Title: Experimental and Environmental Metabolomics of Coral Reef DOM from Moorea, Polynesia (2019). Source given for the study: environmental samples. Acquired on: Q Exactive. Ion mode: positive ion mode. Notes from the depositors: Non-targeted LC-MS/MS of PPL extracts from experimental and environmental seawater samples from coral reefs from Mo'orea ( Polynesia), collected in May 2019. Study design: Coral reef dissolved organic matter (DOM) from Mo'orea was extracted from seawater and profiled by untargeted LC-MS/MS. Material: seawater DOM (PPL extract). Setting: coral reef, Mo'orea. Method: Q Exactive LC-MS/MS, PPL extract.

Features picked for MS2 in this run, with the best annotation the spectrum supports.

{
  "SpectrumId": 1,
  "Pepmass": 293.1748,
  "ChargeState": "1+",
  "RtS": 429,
  "peak_list": {"275.1643": [999, "C17H23O3+ loss of H2O"],"123.0805": 969,"217.1225": [676, "C14H17O2+ loss of C3H8O2"],"235.1330": [601, "C14H19O3+ loss of C3H6O"],"293.1735": [584, "precursor"],"109.0649": [561, "C7H9O+"],"175.1119": [498, "C12H15O+"],"257.1540": [477, "C17H21O2+ loss of 2 H2O"],"215.1433": [429, "C15H19O+ loss of C2H6O3"],"99.0442": 392,"233.1537": [379, "C15H21O2+ loss of C2H4O2"],"107.0856": [359, "C8H11+"],"199.1118": 348,"165.0912": [345, "C10H13O2+"],"119.0856": [314, "C9H11+"],"93.0700": [312, "C7H9+"],"133.1013": 308,"159.0806": 283,"166.0990": 274,"135.0805": [273, "C9H11O+"],"121.1012": 266,"105.0700": [257, "C8H9+"],"157.1013": [253, "C12H13+"],"95.0856": [252, "C7H11+"],"147.1169": [250, "C11H15+"],"159.1170": 244,"145.1013": [233, "C11H13+"],"111.0806": [222, "C7H11O+"],"149.0963": [210, "C10H13O+"],"85.0649": 203,"147.0806": [199, "C10H11O+"],"177.0912": [198, "C11H13O2+"],"171.1170": [195, "C13H15+"],"141.0911": [193, "C8H13O2+"],"127.0754": [191, "C7H11O2+"],"95.0492": [189, "C6H7O+"]}
}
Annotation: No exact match. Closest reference: Dihydroartemisinin, CC1CCC2C(C)C(O)OC3OC4(C)CCC1C32OO4 ([M+H-2H2O]+ 249.1485), shifted by +44.0262 (+C2H4O). That gives C17H25O4+. The link is tentative.

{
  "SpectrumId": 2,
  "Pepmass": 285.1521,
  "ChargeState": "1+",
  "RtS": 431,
  "peak_list": {"285.1518": [999, "precursor"],"223.1517": [452, "C14H23S+ loss of CH2O3"],"267.1404": 352,"169.1225": [349, "C10H17O2+"],"99.0442": [282, "C5H7O2+"],"133.1013": 277,"121.1013": 275,"135.1169": [266, "C10H15+"],"189.1640": [262, "C14H21+ loss of CH4O3S"],"119.0856": [238, "C9H11+"],"107.0856": [236, "C8H11+"],"147.1170": [228, "C11H15+"],"153.0733": [224, "C9H13S+"],"93.0700": [218, "C7H9+"],"145.1013": [180, "C11H13+"],"95.0856": [177, "C7H11+"],"109.1014": [156, "C8H13+"],"109.0648": [153, "C7H9O+"],"123.0806": 150,"163.1118": [149, "C11H15O+"],"177.1274": [145, "C12H17O+"],"97.0648": [142, "C6H9O+"],"105.0700": [141, "C8H9+"],"173.1326": [141, "C13H17+"],"250.1522": 141,"161.1327": [138, "C12H17+"],"81.0702": [133, "C6H9+"],"159.1170": [133, "C12H15+"],"111.0806": [130, "C7H11O+"],"85.0650": [119, "C5H9O+"],"221.1358": 117,"149.0962": [114, "C10H13O+"],"189.1276": [113, "C13H17O+ loss of C2H8O2S"],"167.0890": [113, "C10H15S+"],"151.1120": [112, "C10H15O+"],"191.1431": [112, "C13H19O+ loss of C2H6O2S"]}
}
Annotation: The ion is C15H25O3S+.

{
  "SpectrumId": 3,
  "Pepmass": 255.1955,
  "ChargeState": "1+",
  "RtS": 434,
  "peak_list": {"135.1169": [999, "C10H15+"],"181.1224": [878, "C11H17O2+ loss of C4H10O"],"109.0649": [430, "C7H9O+"],"107.0856": [339, "C8H11+"],"121.1012": 337,"95.0856": [327, "C7H11+"],"111.0805": [315, "C7H11O+"],"237.1866": 300,"159.1170": [258, "C12H15+ loss of C3H12O3"],"147.1169": 222,"165.1275": [214, "C11H17O+ loss of C4H10O2"],"93.0700": [205, "C7H9+"],"219.1386": 187,"97.0649": [187, "C6H9O+"],"123.1169": [178, "C9H15+"],"81.0701": [176, "C6H9+"],"109.1013": [174, "C8H13+"],"145.1013": 167,"237.1488": 150,"219.1747": [149, "C15H23O+ loss of 2 H2O"],"119.0856": [141, "C9H11+"],"169.1224": [140, "C10H17O2+ loss of C5H10O"],"111.0441": [133, "C6H7O2+"],"177.1277": [116, "C12H17O+ loss of C3H10O2"],"133.1012": 115,"99.0441": [114, "C5H7O2+"],"163.1121": 108,"123.0804": 106,"220.1413": 98,"137.0963": [98, "C9H13O+"],"105.0699": [97, "C8H9+"],"95.0492": [94, "C6H7O+"],"113.0961": [89, "C7H13O+"],"149.1326": [87, "C11H17+"],"201.1639": [80, "C15H21+ loss of 3 H2O"],"125.0960": [76, "C8H13O+"]}
}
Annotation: Ion C15H27O3+, likely [M+H]+ of C15H26O3; structure open.
